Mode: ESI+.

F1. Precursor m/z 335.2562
57.070 : 0.06 "C4H9+"
81.070 : 0.06 "C6H9+"
83.086 : 0.05 "C6H11+"
89.060 : 0.28
93.070 : 0.05 "C7H9+"
95.086 : 0.11 "C7H11+"
97.065 : 0.04 "C6H9O+"
121.101 : 0.05 "C9H13+"
123.081 : 0.06 "C8H11O+"
133.086 : 0.04
151.097 : 0.27
161.134 : 0.04 "C12H17+ (C7H19NaO3 lost)"
305.248 : 0.04
335.256 : 1.00 "C19H36NaO3+ precursor"
Result: Ion formula C19H36NaO3+; adduct and structure open. This ion alone may not settle the call. Eluted at 405 s.

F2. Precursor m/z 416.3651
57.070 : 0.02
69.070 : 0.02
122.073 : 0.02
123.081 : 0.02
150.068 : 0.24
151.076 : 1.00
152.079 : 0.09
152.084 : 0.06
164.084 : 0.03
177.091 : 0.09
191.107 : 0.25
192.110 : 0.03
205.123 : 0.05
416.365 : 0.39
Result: Unassigned. Eluted at 409 s.

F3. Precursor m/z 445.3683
57.070 : 0.14 "C4H9+"
69.070 : 0.35 "C5H9+"
81.070 : 0.57 "C6H9+"
83.086 : 0.26 "C6H11+"
95.086 : 0.36 "C7H11+"
107.086 : 0.14 "C8H11+"
109.101 : 0.28 "C8H13+"
121.101 : 0.19 "C9H13+"
123.117 : 0.16 "C9H15+"
135.117 : 0.14 "C10H15+"
165.091 : 1.00 "C10H13O2+"
166.095 : 0.14
167.071 : 0.27
205.123 : 0.15 "C13H17O2+"
Result: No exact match. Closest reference: Cholestan-3-One, CC(C)CCCC(C)C1CCC2C3CCC4CC(=O)CCC4(C)C3CCC12C ([M+H]+ 387.3621), shifted by +58.0055 (+C2H2O2). Formula C29H48O3, [M+H]+. The scaffold is a hypothesis. Eluted at 411 s.

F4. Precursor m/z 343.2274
81.070 : 0.09 "C6H9+"
91.891 : 0.10
91.893 : 0.06
95.086 : 0.07 "C7H11+"
97.065 : 0.06 "C6H9O+"
105.034 : 0.62 "C7H5O+"
109.101 : 0.07 "C8H13+"
121.101 : 0.06 "C9H13+"
133.086 : 0.08
135.117 : 0.06 "C10H15+"
163.076 : 1.00 "C10H11O2+ (C12H20O lost)"
164.079 : 0.08
167.070 : 0.21 "C9H11O3+ (C13H20 lost)"
207.102 : 0.21 "C12H15O3+ (C10H16 lost)"
Result: Ion formula C22H31O3+; adduct and structure open. Eluted at 425 s.

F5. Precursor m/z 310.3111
57.070 : 0.02 "C4H9+"
60.045 : 0.07 "C2H6NO+"
69.070 : 0.02 "C5H9+"
71.086 : 0.01 "C5H11+"
72.081 : 0.08 "C4H10N+"
73.029 : 0.01
81.070 : 0.03 "C6H9+"
95.086 : 0.02 "C7H11+"
97.101 : 0.02 "C7H13+"
101.060 : 0.01
123.081 : 0.01 "C8H11O+ (C12H29N lost)"
159.117 : 0.01
228.232 : 0.01
310.311 : 1.00 "C20H40NO+ precursor"
Result: Ion formula C20H40NO+; adduct and structure open. Eluted at 427 s.

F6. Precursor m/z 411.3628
57.070 : 0.14 "C4H9+"
69.070 : 0.25 "C5H9+"
81.070 : 0.36 "C6H9+"
83.086 : 0.39 "C6H11+"
91.892 : 0.15
95.086 : 0.28 "C7H11+"
97.065 : 0.21 "C6H9O+"
109.065 : 0.14 "C7H9O+"
109.101 : 0.20 "C8H13+"
135.117 : 0.14 "C10H15+"
149.133 : 0.16 "C11H17+"
163.148 : 0.16 "C12H19+"
275.274 : 0.14 "C20H35+ (C9H12O lost)"
411.363 : 1.00 "C29H47O+ precursor"
Result: Ion formula C29H47O+; adduct and structure open. Eluted at 444 s.
Possible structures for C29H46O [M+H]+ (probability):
  CCC(CCC(C)C1CCC2C3CC=C4CC(=O)C=CC4(C)C3CCC12C)C(C)C (15%)
  Stigmasta-3,5-dien-7-one, CCC(CCC(C)C1CCC2C3C(=O)C=C4C=CCCC4(C)C3CCC12C)C(C)C (11%)
  other (74%)

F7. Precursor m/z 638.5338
55.055 : 0.19 "C4H7+"
67.055 : 0.61 "C5H7+"
69.070 : 0.22 "C5H9+"
81.070 : 0.76 "C6H9+"
93.070 : 0.16 "C7H9+"
95.086 : 1.00 "C7H11+"
107.086 : 0.19 "C8H11+"
109.101 : 0.37 "C8H13+"
121.101 : 0.18 "C9H13+"
123.117 : 0.21 "C9H15+"
133.101 : 0.16 "C10H13+"
135.117 : 0.15 "C10H15+"
137.133 : 0.30 "C10H17+"
293.247 : 0.44 "C19H33O2+"
Result: Ion formula C36H73NNaO6+; adduct and structure open. This ion alone may not settle the call. Eluted at 452 s.

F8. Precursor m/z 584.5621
60.045 : 0.73 "C2H6NO+"
67.055 : 0.31 "C5H7+"
69.070 : 0.45 "C5H9+"
81.070 : 0.56 "C6H9+"
83.086 : 0.28 "C6H11+"
95.086 : 0.68 "C7H11+"
97.101 : 0.27 "C7H13+"
109.101 : 0.31 "C8H13+"
121.101 : 0.23 "C9H13+"
268.300 : 0.18 "C18H38N+"
280.300 : 0.81 "C19H38N+"
298.311 : 1.00 "C19H40NO+"
299.314 : 0.21
566.552 : 0.30 "C36H72NO3+ (H2O lost)"
Result: Likely formula C36H73NO4 ([M+H]+, ion C36H74NO4+). Eluted at 480 s.

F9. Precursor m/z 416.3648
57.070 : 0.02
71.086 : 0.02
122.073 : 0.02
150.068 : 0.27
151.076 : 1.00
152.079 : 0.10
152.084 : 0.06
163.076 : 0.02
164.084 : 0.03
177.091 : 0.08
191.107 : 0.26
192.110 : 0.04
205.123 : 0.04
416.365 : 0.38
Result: No confident match or formula. Eluted at 485 s.

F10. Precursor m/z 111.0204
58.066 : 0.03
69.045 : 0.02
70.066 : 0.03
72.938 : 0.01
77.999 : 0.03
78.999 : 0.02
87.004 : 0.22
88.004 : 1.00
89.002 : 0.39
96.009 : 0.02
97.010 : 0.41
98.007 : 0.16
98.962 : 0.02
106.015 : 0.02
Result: Not annotated. Eluted at 493 s.

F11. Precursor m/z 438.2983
57.070 : 0.16 "C4H9+"
71.086 : 0.19 "C5H11+"
81.070 : 0.11 "C6H9+"
83.086 : 0.07 "C6H11+"
85.102 : 0.11 "C6H13+"
90.977 : 0.15
95.086 : 0.16 "C7H11+"
97.101 : 0.11 "C7H13+"
98.984 : 0.18 "H4O4P+"
109.101 : 0.10 "C8H13+"
133.086 : 0.09
155.011 : 1.00 "C3H8O5P+"
239.149 : 0.08
421.272 : 0.07 "C21H42O6P+ (NH3 lost)"
Result: Ion formula C21H45NO6P+; adduct and structure open. Eluted at 498 s.
Possible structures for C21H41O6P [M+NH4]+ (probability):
  CPA(18:0/0:0), CCCCCCCCCCCCCCCCCC(=O)OCC1COP(=O)(O)O1 (45%)
  CCCCCCCC=CCCCCCCCCC1OCC(COP(=O)(O)O)O1 (3%)
  other (52%)

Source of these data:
Organism: Mus musculus
MS platform: Q Exactive
Preparation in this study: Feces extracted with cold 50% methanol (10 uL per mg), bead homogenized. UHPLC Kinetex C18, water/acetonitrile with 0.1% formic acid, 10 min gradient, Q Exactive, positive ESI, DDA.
Material: feces
Method: C18 positive mode DDA Q Exactive
Data set: Maternal Infant Mouse Antibiotics
